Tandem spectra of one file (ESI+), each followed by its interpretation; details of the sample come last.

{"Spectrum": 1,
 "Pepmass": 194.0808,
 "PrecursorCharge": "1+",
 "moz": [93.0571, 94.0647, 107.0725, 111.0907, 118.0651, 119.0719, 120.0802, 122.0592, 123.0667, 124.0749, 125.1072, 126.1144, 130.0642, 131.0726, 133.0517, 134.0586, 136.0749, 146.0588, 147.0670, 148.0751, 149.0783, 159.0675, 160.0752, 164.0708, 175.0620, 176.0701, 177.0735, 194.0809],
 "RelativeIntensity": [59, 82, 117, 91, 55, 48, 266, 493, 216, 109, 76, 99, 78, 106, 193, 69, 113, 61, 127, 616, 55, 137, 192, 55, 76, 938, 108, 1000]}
Composition C10H12NO3+; not identified further. Estimated probability 1.00. Eluted at 0.2 min.
Annotated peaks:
  m/z 94.0647 C6H8N+ loss of C4H4O3
  m/z 118.0651 C8H8N+ loss of C2H4O3
  m/z 120.0802 C8H10N+ loss of C2H2O3
  m/z 122.0592 C7H8NO+ loss of C3H4O2
  m/z 124.0749 C7H10NO+ loss of C3H2O2
  m/z 130.0642 C9H8N+ loss of CH2O2 + H2O
  m/z 134.0586 C8H8NO+ loss of C2H4O2
  m/z 136.0749 C8H10NO+ loss of C2H2O2
  m/z 146.0588 C9H8NO+ loss of CH4O2
  m/z 148.0751 C9H10NO+ loss of CH2O2
  m/z 164.0708 C9H10NO2+ loss of CH2O
  m/z 176.0701 C10H10NO2+ loss of H2O
  m/z 194.0809 C10H12NO3+ precursor

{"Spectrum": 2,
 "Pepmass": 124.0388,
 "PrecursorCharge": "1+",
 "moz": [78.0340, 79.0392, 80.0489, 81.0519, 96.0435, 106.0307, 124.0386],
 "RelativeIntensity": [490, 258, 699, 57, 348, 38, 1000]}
Composition C6H6NO2+; not identified further. Likely class: Pyridines and derivatives. May be an in-source fragment. Estimated probability 1.00. Eluted at 0.3 min.
Annotated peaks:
  m/z 78.0340 C5H4N+ loss of CH2O2
  m/z 80.0489 C5H6N+ loss of CO2
  m/z 96.0435 C5H6NO+ loss of CO
  m/z 124.0386 C6H6NO2+ precursor

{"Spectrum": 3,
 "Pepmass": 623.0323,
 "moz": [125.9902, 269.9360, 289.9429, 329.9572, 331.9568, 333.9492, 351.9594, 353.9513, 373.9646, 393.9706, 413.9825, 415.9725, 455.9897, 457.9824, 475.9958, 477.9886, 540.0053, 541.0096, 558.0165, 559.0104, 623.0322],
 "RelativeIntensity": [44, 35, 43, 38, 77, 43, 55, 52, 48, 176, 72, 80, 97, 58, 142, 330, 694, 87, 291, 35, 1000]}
No annotation. Eluted at 0.7 min.

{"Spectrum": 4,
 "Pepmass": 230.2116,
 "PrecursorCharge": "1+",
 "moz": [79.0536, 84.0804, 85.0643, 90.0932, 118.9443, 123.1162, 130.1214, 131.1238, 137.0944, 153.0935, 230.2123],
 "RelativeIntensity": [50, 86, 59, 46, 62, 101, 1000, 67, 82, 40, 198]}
Likely formula C13H27NO2 ([M+H]+, ion C13H28NO2+). Estimated probability 0.80. Eluted at 1.0 min.
Annotated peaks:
  m/z 79.0536 C6H7+ loss of C7H21NO2
  m/z 84.0804 C5H10N+ loss of C8H18O2
  m/z 85.0643 C5H9O+ loss of C8H19NO
  m/z 123.1162 C9H15+ loss of C4H13NO2
  m/z 130.1214 C7H16NO+ loss of C6H12O
  m/z 230.2123 C13H28NO2+ precursor
Ranked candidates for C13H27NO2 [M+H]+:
  CC1CC(C)(C)OC(C(C)(C)CN(C)C)O1, p=0.16
  other, p=0.84

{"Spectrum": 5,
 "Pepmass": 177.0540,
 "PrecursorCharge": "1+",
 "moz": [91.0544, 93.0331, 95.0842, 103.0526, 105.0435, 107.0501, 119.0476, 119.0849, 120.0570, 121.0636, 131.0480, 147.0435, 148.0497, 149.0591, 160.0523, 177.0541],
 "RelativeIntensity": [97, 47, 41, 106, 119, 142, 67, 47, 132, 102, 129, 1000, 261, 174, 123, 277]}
Composition C10H9O3+; not identified further. Estimated probability 0.97. Eluted at 1.6 min.
Annotated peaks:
  m/z 91.0544 C7H7+ loss of C3H2O3
  m/z 93.0331 C6H5O+ loss of C4H4O2
  m/z 103.0526 C8H7+ loss of C2H2O3
  m/z 119.0476 C8H7O+ loss of C2H2O2
  m/z 121.0636 C8H9O+ loss of C2O2
  m/z 131.0480 C9H7O+ loss of CH2O2
  m/z 147.0435 C9H7O2+ loss of CH2O
  m/z 149.0591 C9H9O2+ loss of CO
  m/z 177.0541 C10H9O3+ precursor

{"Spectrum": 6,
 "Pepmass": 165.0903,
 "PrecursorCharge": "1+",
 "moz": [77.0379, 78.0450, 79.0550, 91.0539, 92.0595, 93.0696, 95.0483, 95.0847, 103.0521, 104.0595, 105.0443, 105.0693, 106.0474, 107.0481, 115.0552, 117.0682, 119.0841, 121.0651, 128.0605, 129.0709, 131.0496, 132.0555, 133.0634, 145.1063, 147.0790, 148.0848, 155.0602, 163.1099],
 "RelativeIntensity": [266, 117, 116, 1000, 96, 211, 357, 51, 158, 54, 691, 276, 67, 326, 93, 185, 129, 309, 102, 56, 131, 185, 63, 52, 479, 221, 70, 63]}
Composition C10H13O2+; not identified further. Estimated probability 1.00. Eluted at 2.0 min.
Annotated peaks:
  m/z 77.0379 C6H5+ loss of C4H8O2
  m/z 79.0550 C6H7+ loss of C4H6O2
  m/z 91.0539 C7H7+ loss of C3H6O2
  m/z 93.0696 C7H9+ loss of C3H4O2
  m/z 95.0483 C6H7O+ loss of C4H6O
  m/z 95.0847 C7H11+ loss of C3H2O2
  m/z 105.0693 C8H9+ loss of C2H4O2
  m/z 107.0481 C7H7O+ loss of C3H6O
  m/z 117.0682 C9H9+ loss of CH4O2
  m/z 119.0841 C9H11+ loss of CH2O2
  m/z 121.0651 C8H9O+ loss of C2H4O
  m/z 131.0496 C9H7O+ loss of CH6O
  m/z 133.0634 C9H9O+ loss of CH4O
  m/z 147.0790 C10H11O+ loss of H2O

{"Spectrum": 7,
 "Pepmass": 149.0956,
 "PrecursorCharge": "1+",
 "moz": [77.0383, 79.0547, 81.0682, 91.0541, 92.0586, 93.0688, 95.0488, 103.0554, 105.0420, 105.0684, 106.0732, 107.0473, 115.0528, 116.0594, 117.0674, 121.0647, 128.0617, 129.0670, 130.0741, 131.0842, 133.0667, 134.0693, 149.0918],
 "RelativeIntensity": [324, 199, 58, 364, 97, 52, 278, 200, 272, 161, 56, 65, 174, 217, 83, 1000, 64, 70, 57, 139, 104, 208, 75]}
Composition C10H13O+; not identified further. Estimated probability 0.99. Eluted at 2.1 min.
Annotated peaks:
  m/z 77.0383 C6H5+ loss of C4H8O
  m/z 79.0547 C6H7+ loss of C4H6O
  m/z 81.0682 C6H9+ loss of C4H4O
  m/z 91.0541 C7H7+ loss of C3H6O
  m/z 93.0688 C7H9+ loss of C3H4O
  m/z 95.0488 C6H7O+ loss of C4H6
  m/z 105.0684 C8H9+ loss of C2H4O
  m/z 115.0528 C9H7+ loss of CH6O
  m/z 121.0647 C8H9O+ loss of C2H4
  m/z 131.0842 C10H11+ loss of H2O

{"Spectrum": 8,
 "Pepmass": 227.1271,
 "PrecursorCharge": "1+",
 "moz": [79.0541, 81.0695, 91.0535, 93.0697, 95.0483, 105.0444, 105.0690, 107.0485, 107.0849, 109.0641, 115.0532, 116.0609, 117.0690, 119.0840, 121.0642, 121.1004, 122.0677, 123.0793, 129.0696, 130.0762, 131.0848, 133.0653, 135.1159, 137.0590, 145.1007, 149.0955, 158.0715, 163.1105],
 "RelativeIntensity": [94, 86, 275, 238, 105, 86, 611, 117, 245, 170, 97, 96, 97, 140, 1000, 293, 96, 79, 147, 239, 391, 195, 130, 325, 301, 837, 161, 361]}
Likely formula C12H18O4 ([M+H]+, ion C12H19O4+). Estimated probability 0.98. Eluted at 2.2 min.
Annotated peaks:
  m/z 79.0541 C6H7+ loss of C6H12O4
  m/z 81.0695 C6H9+ loss of C6H10O4
  m/z 91.0535 C7H7+ loss of C5H12O4
  m/z 93.0697 C7H9+ loss of C5H10O4
  m/z 95.0483 C6H7O+ loss of C6H12O3
  m/z 105.0690 C8H9+ loss of C4H10O4
  m/z 107.0485 C7H7O+ loss of C5H12O3
  m/z 107.0849 C8H11+ loss of C4H8O4
  m/z 109.0641 C7H9O+ loss of C5H10O3
  m/z 115.0532 C9H7+ loss of C3H12O4
  m/z 117.0690 C9H9+ loss of C3H10O4
  m/z 119.0840 C9H11+ loss of C3H8O4
  m/z 121.0642 C8H9O+ loss of C4H10O3
  m/z 121.1004 C9H13+ loss of C3H6O4
  m/z 123.0793 C8H11O+ loss of C4H8O3
  m/z 129.0696 C10H9+ loss of C2H10O4
  m/z 131.0848 C10H11+ loss of C2H8O4
  m/z 133.0653 C9H9O+ loss of C3H10O3
  m/z 135.1159 C10H15+ loss of C2H4O4
  m/z 137.0590 C8H9O2+ loss of C4H10O2
  m/z 145.1007 C11H13+ loss of CH6O4
  m/z 149.0955 C10H13O+ loss of C2H6O3
  m/z 163.1105 C11H15O+ loss of CH2O2 + H2O
Ranked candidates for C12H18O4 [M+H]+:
  acremine A, CC(C)(O)C=CC1=CC(=O)C(C)(O)CC1O, p=0.10
  other, p=0.90

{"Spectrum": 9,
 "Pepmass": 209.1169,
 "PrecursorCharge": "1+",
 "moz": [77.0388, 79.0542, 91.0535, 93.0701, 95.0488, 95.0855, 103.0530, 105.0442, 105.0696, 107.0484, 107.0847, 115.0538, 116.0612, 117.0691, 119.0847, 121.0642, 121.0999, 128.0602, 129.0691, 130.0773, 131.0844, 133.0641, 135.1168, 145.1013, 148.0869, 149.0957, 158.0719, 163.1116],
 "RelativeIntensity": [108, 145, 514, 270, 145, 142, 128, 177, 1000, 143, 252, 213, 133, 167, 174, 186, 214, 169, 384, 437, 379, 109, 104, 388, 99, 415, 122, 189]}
Composition C12H17O3+; not identified further. Estimated probability 1.00. Eluted at 2.2 min.
Annotated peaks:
  m/z 77.0388 C6H5+ loss of C6H12O3
  m/z 79.0542 C6H7+ loss of C6H10O3
  m/z 91.0535 C7H7+ loss of C5H10O3
  m/z 93.0701 C7H9+ loss of C5H8O3
  m/z 95.0488 C6H7O+ loss of C6H10O2
  m/z 95.0855 C7H11+ loss of C5H6O3
  m/z 103.0530 C8H7+ loss of C4H10O3
  m/z 105.0696 C8H9+ loss of C4H8O3
  m/z 107.0484 C7H7O+ loss of C5H10O2
  m/z 107.0847 C8H11+ loss of C4H6O3
  m/z 115.0538 C9H7+ loss of C3H10O3
  m/z 117.0691 C9H9+ loss of C3H8O3
  m/z 119.0847 C9H11+ loss of C3H6O3
  m/z 121.0642 C8H9O+ loss of C4H8O2
  m/z 121.0999 C9H13+ loss of C3H4O3
  m/z 129.0691 C10H9+ loss of C2H8O3
  m/z 131.0844 C10H11+ loss of C2H6O3
  m/z 133.0641 C9H9O+ loss of C3H8O2
  m/z 135.1168 C10H15+ loss of C2H2O3
  m/z 145.1013 C11H13+ loss of CH2O2 + H2O
  m/z 149.0957 C10H13O+ loss of C2H4O2
  m/z 163.1116 C11H15O+ loss of CH2O2

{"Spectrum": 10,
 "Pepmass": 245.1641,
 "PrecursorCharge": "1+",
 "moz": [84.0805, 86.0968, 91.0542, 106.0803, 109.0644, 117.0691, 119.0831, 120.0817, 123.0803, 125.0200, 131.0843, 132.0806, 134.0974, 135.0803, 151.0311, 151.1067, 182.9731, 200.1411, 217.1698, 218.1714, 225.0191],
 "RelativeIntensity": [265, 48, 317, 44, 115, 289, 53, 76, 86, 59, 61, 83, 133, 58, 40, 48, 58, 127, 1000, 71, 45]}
Likely formula C15H20N2O ([M+H]+, ion C15H21N2O+). Likely class: Carboxylic acids and derivatives. Estimated probability 0.94. Eluted at 2.2 min.
Annotated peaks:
  m/z 84.0805 C5H10N+ loss of C10H11NO
  m/z 86.0968 C5H12N+ loss of C10H9NO
  m/z 91.0542 C7H7+ loss of C8H14N2O
  m/z 109.0644 C7H9O+ loss of C8H12N2
  m/z 117.0691 C9H9+ loss of C6H12N2O
  m/z 123.0803 C8H11O+ loss of C7H10N2
  m/z 131.0843 C10H11+ loss of C5H10N2O
  m/z 132.0806 C9H10N+ loss of C6H11NO
  m/z 135.0803 C9H11O+ loss of C6H10N2
  m/z 200.1411 C14H18N+ loss of CH3NO
  m/z 217.1698 C14H21N2+ loss of CO
Ranked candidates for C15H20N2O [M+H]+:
  Verruculotoxin, OC1=NC(Cc2ccccc2)CN2CCCCC12, p=0.35
  other, p=0.65

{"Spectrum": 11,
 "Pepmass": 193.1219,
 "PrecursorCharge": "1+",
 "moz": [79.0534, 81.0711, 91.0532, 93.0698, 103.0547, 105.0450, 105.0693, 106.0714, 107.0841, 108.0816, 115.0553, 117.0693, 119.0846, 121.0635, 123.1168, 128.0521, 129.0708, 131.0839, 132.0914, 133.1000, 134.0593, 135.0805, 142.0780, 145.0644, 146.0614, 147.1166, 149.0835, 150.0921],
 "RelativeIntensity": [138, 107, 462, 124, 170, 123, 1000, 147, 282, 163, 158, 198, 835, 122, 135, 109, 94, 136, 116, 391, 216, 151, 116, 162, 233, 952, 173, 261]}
Composition C12H17O2+; not identified further. Estimated probability 1.00. Eluted at 2.4 min.
Annotated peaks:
  m/z 79.0534 C6H7+ loss of C6H10O2
  m/z 91.0532 C7H7+ loss of C5H10O2
  m/z 93.0698 C7H9+ loss of C5H8O2
  m/z 103.0547 C8H7+ loss of C4H10O2
  m/z 105.0693 C8H9+ loss of C4H8O2
  m/z 107.0841 C8H11+ loss of C4H6O2
  m/z 117.0693 C9H9+ loss of C3H8O2
  m/z 119.0846 C9H11+ loss of C3H6O2
  m/z 121.0635 C8H9O+ loss of C4H8O
  m/z 123.1168 C9H15+ loss of C3H2O2
  m/z 131.0839 C10H11+ loss of C2H6O2
  m/z 133.1000 C10H13+ loss of C2H4O2
  m/z 135.0805 C9H11O+ loss of C3H6O
  m/z 145.0644 C10H9O+ loss of C2H8O
  m/z 147.1166 C11H15+ loss of CH2O2

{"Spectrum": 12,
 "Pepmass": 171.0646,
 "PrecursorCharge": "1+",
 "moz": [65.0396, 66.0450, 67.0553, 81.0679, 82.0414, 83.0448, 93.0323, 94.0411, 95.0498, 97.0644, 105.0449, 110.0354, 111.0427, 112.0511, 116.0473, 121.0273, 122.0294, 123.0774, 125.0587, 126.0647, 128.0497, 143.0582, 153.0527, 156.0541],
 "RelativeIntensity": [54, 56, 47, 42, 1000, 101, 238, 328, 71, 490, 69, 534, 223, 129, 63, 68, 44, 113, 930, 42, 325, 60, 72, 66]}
Likely formula C8H10O4 ([M+H]+, ion C8H11O4+). Estimated probability 0.98. Eluted at 2.5 min.
Annotated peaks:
  m/z 65.0396 C5H5+ loss of C3H6O4
  m/z 67.0553 C5H7+ loss of C3H4O4
  m/z 93.0323 C6H5O+ loss of C2H6O3
  m/z 95.0498 C6H7O+ loss of C2H4O3
  m/z 97.0644 C6H9O+ loss of C2H2O3
  m/z 111.0427 C6H7O2+ loss of C2H4O2
  m/z 121.0273 C7H5O2+ loss of CH6O2
  m/z 125.0587 C7H9O2+ loss of CH2O2
  m/z 153.0527 C8H9O3+ loss of H2O
Ranked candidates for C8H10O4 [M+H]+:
  Penicillic acid, C=C(C)C(=O)C(=CC(=O)O)OC, p=0.46
  5-hydroxy-4-methoxy-5-prop-1-en-2-ylfuran-2-one, C=C(C)C1(O)OC(=O)C=C1OC, p=0.08
  Aspersclerotiorone G, C=C(OC)C1(O)OC(=O)C=C1C, p=0.06
  3-methoxy-6,6-dimethylpyran-2,5-dione, COC1=CC(=O)C(C)(C)OC1=O, p=0.05
  other, p=0.35

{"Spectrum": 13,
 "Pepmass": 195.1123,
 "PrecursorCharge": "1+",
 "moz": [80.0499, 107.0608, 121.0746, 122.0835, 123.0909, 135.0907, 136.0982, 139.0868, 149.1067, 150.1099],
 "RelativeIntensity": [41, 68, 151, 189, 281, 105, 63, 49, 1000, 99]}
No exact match. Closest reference: 2-Hydroxy-N-phenylpropanamide, CC(O)C(=O)Nc1ccccc1 ([M+H]+ 166.0863), shifted by +29.0265 (+CH3N). That gives C10H14N2O2 ([M+H]+). Treat the relationship as a lead only. Eluted at 2.6 min.
Annotated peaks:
  m/z 121.0746 C7H9N2+ loss of C3H6O2
  m/z 123.0909 C7H11N2+ loss of C3H4O2
  m/z 135.0907 C8H11N2+ loss of C2H4O2
  m/z 149.1067 C9H13N2+ loss of CH2O2

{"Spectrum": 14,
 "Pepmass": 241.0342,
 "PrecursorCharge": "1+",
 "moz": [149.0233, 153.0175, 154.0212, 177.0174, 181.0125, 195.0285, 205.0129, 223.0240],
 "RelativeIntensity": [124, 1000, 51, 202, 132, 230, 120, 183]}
Likely formula C10H8O7 ([M+H]+, ion C10H9O7+). Estimated probability 0.94. Eluted at 2.8 min.
Annotated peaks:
  m/z 149.0233 C8H5O3+ loss of C2H4O4
  m/z 153.0175 C7H5O4+ loss of C3H4O3
  m/z 177.0174 C9H5O4+ loss of CH2O2 + H2O
  m/z 181.0125 C8H5O5+ loss of C2H4O2
  m/z 195.0285 C9H7O5+ loss of CH2O2
  m/z 223.0240 C10H7O6+ loss of H2O
Ranked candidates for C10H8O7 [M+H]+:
  O=C1CC(O)(C(=O)O)Oc2cc(O)cc(O)c21 (in silico), p=0.10
  other, p=0.90

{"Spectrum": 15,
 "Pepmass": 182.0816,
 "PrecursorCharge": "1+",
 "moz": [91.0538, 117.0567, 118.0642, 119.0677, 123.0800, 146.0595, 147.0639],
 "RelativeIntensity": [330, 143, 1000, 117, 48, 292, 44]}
Likely formula C9H11NO3 ([M+H]+, ion C9H12NO3+). Estimated probability 0.99. Eluted at 2.8 min.
Annotated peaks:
  m/z 91.0538 C7H7+ loss of C2H5NO3
  m/z 118.0642 C8H8N+ loss of CH2O2 + H2O
  m/z 123.0800 C8H11O+ loss of CHNO2
  m/z 146.0595 C9H8NO+ loss of 2 H2O
Ranked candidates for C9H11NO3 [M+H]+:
  O=C(O)c1ccccc1NCCO, p=0.23
  other, p=0.77

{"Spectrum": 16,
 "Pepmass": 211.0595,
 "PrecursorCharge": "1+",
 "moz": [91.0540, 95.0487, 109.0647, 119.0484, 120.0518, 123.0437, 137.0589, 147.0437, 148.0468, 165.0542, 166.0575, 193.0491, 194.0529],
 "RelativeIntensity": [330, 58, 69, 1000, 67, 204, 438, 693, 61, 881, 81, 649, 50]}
Likely formula C10H10O5 ([M+H]+, ion C10H11O5+). Likely class: Benzene and substituted derivatives. Estimated probability 0.98. Eluted at 2.9 min.
Annotated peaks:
  m/z 91.0540 C7H7+ loss of C3H4O5
  m/z 95.0487 C6H7O+ loss of C4H4O4
  m/z 109.0647 C7H9O+ loss of C3H2O4
  m/z 119.0484 C8H7O+ loss of C2H4O4
  m/z 137.0589 C8H9O2+ loss of C2H2O3
  m/z 147.0437 C9H7O2+ loss of CH2O2 + H2O
  m/z 165.0542 C9H9O3+ loss of CH2O2
  m/z 193.0491 C10H9O4+ loss of H2O

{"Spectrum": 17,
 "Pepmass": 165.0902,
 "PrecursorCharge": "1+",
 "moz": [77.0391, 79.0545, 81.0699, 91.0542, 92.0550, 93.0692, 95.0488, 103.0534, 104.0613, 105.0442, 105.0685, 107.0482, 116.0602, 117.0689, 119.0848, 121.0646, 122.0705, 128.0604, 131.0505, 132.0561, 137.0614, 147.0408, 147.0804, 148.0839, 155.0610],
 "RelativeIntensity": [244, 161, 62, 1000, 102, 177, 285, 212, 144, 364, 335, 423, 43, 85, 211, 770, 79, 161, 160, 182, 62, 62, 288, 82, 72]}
Composition C10H13O2+; not identified further. May be an in-source fragment. Estimated probability 0.99. Eluted at 2.9 min.
Annotated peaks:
  m/z 77.0391 C6H5+ loss of C4H8O2
  m/z 79.0545 C6H7+ loss of C4H6O2
  m/z 81.0699 C6H9+ loss of C4H4O2
  m/z 91.0542 C7H7+ loss of C3H6O2
  m/z 93.0692 C7H9+ loss of C3H4O2
  m/z 95.0488 C6H7O+ loss of C4H6O
  m/z 103.0534 C8H7+ loss of C2H6O2
  m/z 105.0685 C8H9+ loss of C2H4O2
  m/z 107.0482 C7H7O+ loss of C3H6O
  m/z 117.0689 C9H9+ loss of CH4O2
  m/z 119.0848 C9H11+ loss of CH2O2
  m/z 121.0646 C8H9O+ loss of C2H4O
  m/z 147.0804 C10H11O+ loss of H2O

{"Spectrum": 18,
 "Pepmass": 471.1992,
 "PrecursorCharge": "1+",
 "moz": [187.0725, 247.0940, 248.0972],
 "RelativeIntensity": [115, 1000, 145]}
Composition C24H32NaO8+; not identified further. Estimated probability 0.97. Eluted at 2.9 min.
Annotated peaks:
  m/z 187.0725 C10H12NaO2+

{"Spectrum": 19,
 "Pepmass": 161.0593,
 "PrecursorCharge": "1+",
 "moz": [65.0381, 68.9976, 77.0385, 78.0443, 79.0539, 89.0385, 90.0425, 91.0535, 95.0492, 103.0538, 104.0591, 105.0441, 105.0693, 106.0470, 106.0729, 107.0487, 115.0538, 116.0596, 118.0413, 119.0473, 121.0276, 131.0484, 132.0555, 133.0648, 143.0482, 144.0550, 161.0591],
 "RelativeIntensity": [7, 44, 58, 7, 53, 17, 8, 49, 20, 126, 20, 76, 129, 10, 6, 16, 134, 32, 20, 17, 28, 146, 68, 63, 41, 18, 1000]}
Composition C10H9O2+; not identified further. Estimated probability 0.92. Eluted at 3.0 min.
Annotated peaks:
  m/z 65.0381 C5H5+ loss of C5H4O2
  m/z 68.9976 C3HO2+ loss of C7H8
  m/z 77.0385 C6H5+ loss of C4H4O2
  m/z 79.0539 C6H7+ loss of C4H2O2
  m/z 89.0385 C7H5+ loss of C3H4O2
  m/z 91.0535 C7H7+ loss of C3H2O2
  m/z 95.0492 C6H7O+ loss of C4H2O
  m/z 103.0538 C8H7+ loss of C2H2O2
  m/z 105.0693 C8H9+ loss of C2O2
  m/z 107.0487 C7H7O+ loss of C3H2O
  m/z 115.0538 C9H7+ loss of CH2O2
  m/z 119.0473 C8H7O+ loss of C2H2O
  m/z 121.0276 C7H5O2+ loss of C3H4
  m/z 131.0484 C9H7O+ loss of CH2O
  m/z 133.0648 C9H9O+ loss of CO
  m/z 143.0482 C10H7O+ loss of H2O
  m/z 161.0591 C10H9O2+ precursor

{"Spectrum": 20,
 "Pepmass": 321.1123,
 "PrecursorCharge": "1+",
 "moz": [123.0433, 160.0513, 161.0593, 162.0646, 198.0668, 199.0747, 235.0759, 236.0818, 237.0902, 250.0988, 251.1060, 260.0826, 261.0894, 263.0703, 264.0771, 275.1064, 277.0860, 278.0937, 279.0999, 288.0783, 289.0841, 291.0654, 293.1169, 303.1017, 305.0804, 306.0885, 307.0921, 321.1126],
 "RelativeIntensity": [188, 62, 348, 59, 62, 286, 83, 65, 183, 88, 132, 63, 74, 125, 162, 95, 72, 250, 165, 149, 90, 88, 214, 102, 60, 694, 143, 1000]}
Composition C20H17O4+; not identified further. Estimated probability 1.00. Eluted at 3.0 min.
Annotated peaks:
  m/z 161.0593 C10H9O2+ loss of C10H8O2
  m/z 199.0747 C13H11O2+ loss of C7H6O2
  m/z 235.0759 C16H11O2+ loss of C4H6O2
  m/z 237.0902 C16H13O2+ loss of C4H4O2
  m/z 251.1060 C17H15O2+ loss of C3H2O2
  m/z 261.0894 C18H13O2+ loss of C2H4O2
  m/z 263.0703 C17H11O3+ loss of C3H6O
  m/z 275.1064 C19H15O2+ loss of CH2O2
  m/z 277.0860 C18H13O3+ loss of C2H4O
  m/z 279.0999 C18H15O3+ loss of C2H2O
  m/z 289.0841 C19H13O3+ loss of CH4O
  m/z 291.0654 C18H11O4+ loss of C2H6
  m/z 293.1169 C19H17O3+ loss of CO
  m/z 303.1017 C20H15O3+ loss of H2O
  m/z 305.0804 C19H13O4+ loss of CH4
  m/z 321.1126 C20H17O4+ precursor

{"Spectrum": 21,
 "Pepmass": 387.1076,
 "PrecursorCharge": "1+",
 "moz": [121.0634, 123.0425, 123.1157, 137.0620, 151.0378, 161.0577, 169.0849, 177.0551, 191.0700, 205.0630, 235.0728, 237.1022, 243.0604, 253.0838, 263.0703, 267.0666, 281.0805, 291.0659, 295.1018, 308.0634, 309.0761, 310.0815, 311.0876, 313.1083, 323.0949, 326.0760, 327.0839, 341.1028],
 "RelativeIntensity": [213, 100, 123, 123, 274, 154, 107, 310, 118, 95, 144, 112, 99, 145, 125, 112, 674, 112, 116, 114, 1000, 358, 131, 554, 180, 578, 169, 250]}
Likely formula C20H18O8 ([M+H]+, ion C20H19O8+). Estimated probability 0.82. Eluted at 3.1 min.
Annotated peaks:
  m/z 121.0634 C8H9O+
  m/z 151.0378 C8H7O3+
  m/z 161.0577 C10H9O2+
  m/z 169.0849 C9H13O3+
  m/z 177.0551 C10H9O3+
  m/z 191.0700 C11H11O3+ loss of C9H8O5
  m/z 205.0630 C15H9O+ loss of C5H10O7
  m/z 235.0728 C16H11O2+ loss of C4H8O6
  m/z 253.0838 C16H13O3+ loss of C4H6O5
  m/z 263.0703 C17H11O3+ loss of C3H8O5
  m/z 281.0805 C17H13O4+ loss of C3H6O4
  m/z 291.0659 C18H11O4+ loss of C2H8O4
  m/z 309.0761 C18H13O5+ loss of C2H6O3
  m/z 313.1083 C18H17O5+ loss of C2H2O3
  m/z 327.0839 C18H15O6+ loss of C2H4O2
  m/z 341.1028 C19H17O6+ loss of CH2O2
Ranked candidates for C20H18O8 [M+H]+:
  8,5'-Diferulic acid, COc1cc(C=C(C(=O)O)c2cc(C=CC(=O)O)cc(OC)c2O)ccc1O, p=0.17
  COc1cc(C=C(C(=O)O)C(=Cc2ccc(O)c(OC)c2)C(=O)O)ccc1O, p=0.08
  COc1cc(C=C(C(=O)O)c2c(C=CC(=O)O)ccc(OC)c2O)ccc1O, p=0.08
  Terphenolide, COc1cc(-c2ccc(O)cc2)c(OC)c(O)c1C1=CC(=O)OC1CC(=O)O, p=0.04
  other, p=0.63

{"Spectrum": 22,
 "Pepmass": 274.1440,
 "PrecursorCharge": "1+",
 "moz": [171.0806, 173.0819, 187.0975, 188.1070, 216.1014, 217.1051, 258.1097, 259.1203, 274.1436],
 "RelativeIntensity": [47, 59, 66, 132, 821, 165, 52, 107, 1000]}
Likely formula C16H19NO3 ([M+H]+, ion C16H20NO3+). Estimated probability 0.85. Eluted at 3.1 min.
Annotated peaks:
  m/z 171.0806 C12H11O+ loss of C4H9NO2
  m/z 188.1070 C12H14NO+ loss of C4H6O2
  m/z 216.1014 C13H14NO2+ loss of C3H6O
  m/z 258.1097 C15H16NO3+ loss of CH4
  m/z 274.1436 C16H20NO3+ precursor

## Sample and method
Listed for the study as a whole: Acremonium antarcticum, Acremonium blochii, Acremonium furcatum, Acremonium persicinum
Instrument: impact HD
Preparation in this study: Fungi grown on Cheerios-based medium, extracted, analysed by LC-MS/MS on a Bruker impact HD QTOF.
Medium: Cheerios-based medium
Method: LC-MS/MS, Bruker impact HD
Dataset: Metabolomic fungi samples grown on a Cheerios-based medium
Keywords: Metabolomic, fungi, Microbes, Cheerios
